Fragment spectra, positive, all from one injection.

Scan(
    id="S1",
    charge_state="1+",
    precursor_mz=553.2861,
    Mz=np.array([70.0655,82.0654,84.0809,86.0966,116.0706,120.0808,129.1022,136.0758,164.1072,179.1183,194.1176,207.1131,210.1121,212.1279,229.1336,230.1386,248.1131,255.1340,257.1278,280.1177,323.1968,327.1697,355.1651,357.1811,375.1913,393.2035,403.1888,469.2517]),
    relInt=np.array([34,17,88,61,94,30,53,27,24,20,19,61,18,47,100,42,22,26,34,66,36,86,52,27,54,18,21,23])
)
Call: Ion C26H41N4O9+, likely [M+H]+ of C26H40N4O9; structure open. Likely class: Carboxylic acids and derivatives. (p = 0.94). tR 109 s.
Annotated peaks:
  70.0655 C4H8N+
  82.0654 C5H8N+
  84.0809 C5H10N+
  86.0966 C5H12N+
  116.0706 C5H10NO2+
  120.0808 C8H10N+
  129.1022 C6H13N2O+
  136.0758 C8H10NO+
  164.1072 C10H14NO+
  179.1183 C10H15N2O+
  194.1176 C11H16NO2+
  207.1131 C11H15N2O2+
  210.1121 C11H16NO3+
  212.1279 C11H18NO3+
  229.1336 C14H17N2O+
  248.1131 C10H18NO6+
  255.1340 C12H19N2O4+
  257.1278 C15H17N2O2+
  280.1177 C14H18NO5+
  323.1968 C17H27N2O4+
  327.1697 C19H23N2O3+
  357.1811 C20H25N2O4+ loss of C6H16N2O5
  375.1913 C20H27N2O5+ loss of C6H14N2O4
  393.2035 C20H29N2O6+ loss of C6H12N2O3
  403.1888 C24H25N3O3+•
Structure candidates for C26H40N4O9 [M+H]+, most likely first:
  NCCCCC(NCC(=O)C(O)C(O)C(O)CO)C(=O)NC(Cc1ccccc1)C(=O)N1CCCC1C(=O)O (in silico) 0.13
  NC(CCCCNCC(=O)C(O)C(O)C(O)CO)C(=O)NC(Cc1ccccc1)C(=O)N1CCCC1C(=O)O (in silico) 0.03
  something else 0.84

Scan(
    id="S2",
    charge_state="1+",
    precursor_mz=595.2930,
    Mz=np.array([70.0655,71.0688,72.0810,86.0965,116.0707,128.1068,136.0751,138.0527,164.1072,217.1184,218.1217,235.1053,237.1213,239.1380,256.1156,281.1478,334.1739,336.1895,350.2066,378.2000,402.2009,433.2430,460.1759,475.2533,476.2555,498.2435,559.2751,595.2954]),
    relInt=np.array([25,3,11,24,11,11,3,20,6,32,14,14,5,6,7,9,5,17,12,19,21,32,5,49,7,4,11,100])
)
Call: Ion C26H44N4NaO10+, likely [M+Na]+ of C26H44N4O10; structure open. (p = 0.93). tR 112 s.
Annotated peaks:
  70.0655 C4H8N+
  72.0810 C4H10N+
  86.0965 C5H12N+
  116.0707 C5H10NO2+
  128.1068 C7H14NO+
  136.0751 C8H10NO+
  138.0527 C5H9NNaO2+
  164.1072 C10H14NO+
  217.1184 C9H17N2O4+
  235.1053 C10H16N2NaO3+
  237.1213 C10H18N2NaO3+
  239.1380 C12H19N2O3+
  256.1156 C10H19NNaO5+
  281.1478 C12H22N2NaO4+
  334.1739 C15H25N3NaO4+
  336.1895 C15H27N3NaO4+
  378.2000 C17H29N3NaO5+
  402.2009 C19H29N3NaO5+ loss of C7H15NO5
  460.1759 C16H29N4NaO10+•
  595.2954 C26H44N4NaO10+ precursor

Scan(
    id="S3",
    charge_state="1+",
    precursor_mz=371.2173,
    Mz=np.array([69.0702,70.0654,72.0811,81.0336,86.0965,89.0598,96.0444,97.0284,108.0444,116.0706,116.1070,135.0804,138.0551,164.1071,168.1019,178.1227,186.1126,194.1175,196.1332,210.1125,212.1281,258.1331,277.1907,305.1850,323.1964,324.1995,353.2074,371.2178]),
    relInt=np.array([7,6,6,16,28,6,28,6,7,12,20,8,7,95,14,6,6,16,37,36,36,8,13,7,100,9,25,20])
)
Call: Tentative composition C18H31N2O6+. (p = 0.59). tR 116 s.
Annotated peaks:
  69.0702 C5H9+
  70.0654 C4H8N+
  72.0811 C4H10N+
  81.0336 C5H5O+
  86.0965 C5H12N+
  89.0598 C4H9O2+
  96.0444 C5H6NO+
  97.0284 C5H5O2+
  108.0444 C6H6NO+
  116.0706 C5H10NO2+
  116.1070 C6H14NO+
  135.0804 C9H11O+
  138.0551 C7H8NO2+
  164.1071 C10H14NO+
  168.1019 C9H14NO2+
  178.1227 C11H16NO+ loss of C7H15NO5
  186.1126 C9H16NO3+ loss of C9H15NO3
  194.1175 C11H16NO2+ loss of C7H15NO4
  196.1332 C11H18NO2+ loss of C7H13NO4
  210.1125 C11H16NO3+ loss of C7H15NO3
  212.1281 C11H18NO3+ loss of C7H13NO3
  258.1331 C12H20NO5+ loss of C6H11NO
  277.1907 C16H25N2O2+ loss of C2H6O4
  305.1850 C17H25N2O3+ loss of CH6O3
  323.1964 C17H27N2O4+ loss of CH4O2
  353.2074 C18H29N2O5+ loss of H2O
  371.2178 C18H31N2O6+ precursor

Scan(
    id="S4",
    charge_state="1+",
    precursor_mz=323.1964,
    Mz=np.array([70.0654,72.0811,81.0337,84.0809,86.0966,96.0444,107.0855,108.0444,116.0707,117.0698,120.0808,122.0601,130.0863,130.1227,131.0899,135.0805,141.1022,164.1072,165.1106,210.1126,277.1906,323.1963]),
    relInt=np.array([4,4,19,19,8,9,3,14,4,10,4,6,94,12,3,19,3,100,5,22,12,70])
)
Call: Ion formula C17H27N2O4+; adduct and structure open. Likely class: Carboxylic acids and derivatives. (p = 0.97). tR 120 s.
Annotated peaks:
  81.0337 C5H5O+
  84.0809 C5H10N+
  86.0966 C5H12N+
  96.0444 C5H6NO+
  108.0444 C6H6NO+
  117.0698 C9H9+
  122.0601 C7H8NO+
  130.0863 C6H12NO2+ loss of C11H15NO2
  130.1227 C7H16NO+ loss of C10H11NO3
  135.0805 C9H11O+ loss of C8H16N2O3
  164.1072 C10H14NO+ loss of C7H13NO3
  210.1126 C11H16NO3+ loss of C6H11NO
  277.1906 C16H25N2O2+ loss of CH2O2
  323.1963 C17H27N2O4+ precursor

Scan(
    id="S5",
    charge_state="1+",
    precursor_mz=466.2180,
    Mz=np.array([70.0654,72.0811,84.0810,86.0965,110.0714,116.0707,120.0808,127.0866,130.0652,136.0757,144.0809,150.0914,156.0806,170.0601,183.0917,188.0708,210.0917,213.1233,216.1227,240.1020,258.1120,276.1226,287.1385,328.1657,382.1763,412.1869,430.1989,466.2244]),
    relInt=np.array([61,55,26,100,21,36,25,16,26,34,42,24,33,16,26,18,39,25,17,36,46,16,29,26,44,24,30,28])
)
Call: Ion C22H32N3O8+, likely [M+H]+ of C22H31N3O8; structure open. (p = 0.94). tR 141 s.
Annotated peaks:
  70.0654 C4H8N+
  72.0811 C4H10N+
  84.0810 C5H10N+
  86.0965 C5H12N+
  110.0714 C5H8N3+
  116.0707 C5H10NO2+
  120.0808 C8H10N+
  127.0866 C6H11N2O+
  130.0652 C9H8N+
  136.0757 C8H10NO+
  144.0809 C10H10N+
  150.0914 C9H12NO+
  156.0806 C11H10N+
  170.0601 C11H8NO+
  183.0917 C12H11N2+
  188.0708 C11H10NO2+
  210.0917 C14H12NO+
  213.1233 C10H17N2O3+
  216.1227 C10H18NO4+
  240.1020 C15H14NO2+
  258.1120 C15H16NO3+
  276.1226 C15H18NO4+ loss of C7H14N2O4
  287.1385 C16H19N2O3+ loss of C6H13NO5
  328.1657 C18H22N3O3+ loss of C4H10O5
  382.1763 C21H24N3O4+ loss of CH8O4
  412.1869 C22H26N3O5+ loss of 3 H2O
  430.1989 C22H28N3O6+ loss of 2 H2O

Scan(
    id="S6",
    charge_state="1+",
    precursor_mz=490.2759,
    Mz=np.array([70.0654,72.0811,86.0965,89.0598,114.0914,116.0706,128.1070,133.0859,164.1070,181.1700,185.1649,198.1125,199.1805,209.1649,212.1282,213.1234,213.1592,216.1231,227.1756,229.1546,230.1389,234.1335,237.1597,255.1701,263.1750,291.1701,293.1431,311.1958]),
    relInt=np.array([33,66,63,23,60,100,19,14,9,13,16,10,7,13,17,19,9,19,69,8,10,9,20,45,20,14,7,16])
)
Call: Ion C22H40N3O9+, likely [M+H]+ of C22H39N3O9; structure open. Likely class: Carboxylic acids and derivatives. (p = 0.91). tR 178 s.
Annotated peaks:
  70.0654 C4H8N+
  72.0811 C4H10N+
  86.0965 C5H12N+
  89.0598 C4H9O2+
  114.0914 C6H12NO+
  116.0706 C5H10NO2+
  128.1070 C7H14NO+
  164.1070 C10H14NO+
  181.1700 C11H21N2+
  185.1649 C10H21N2O+
  198.1125 C10H16NO3+
  199.1805 C11H23N2O+
  209.1649 C12H21N2O+
  212.1282 C11H18NO3+
  213.1234 C10H17N2O3+
  213.1592 C11H21N2O2+
  216.1231 C10H18NO4+
  227.1756 C12H23N2O2+
  229.1546 C11H21N2O3+
  230.1389 C11H20NO4+
  234.1335 C10H20NO5+
  237.1597 C13H21N2O2+
  255.1701 C13H23N2O3+
  263.1750 C15H23N2O2+
  311.1958 C16H27N2O4+ loss of C6H13NO5

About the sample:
Source: Homo sapiens
MS platform: Q Exactive
Study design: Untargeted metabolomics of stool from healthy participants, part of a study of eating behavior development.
Clinical group: healthy
Material: stool
Extract: ethanol-water (9:1)
Method: C18 RP-UHPLC, Q Exactive, positive mode
Study: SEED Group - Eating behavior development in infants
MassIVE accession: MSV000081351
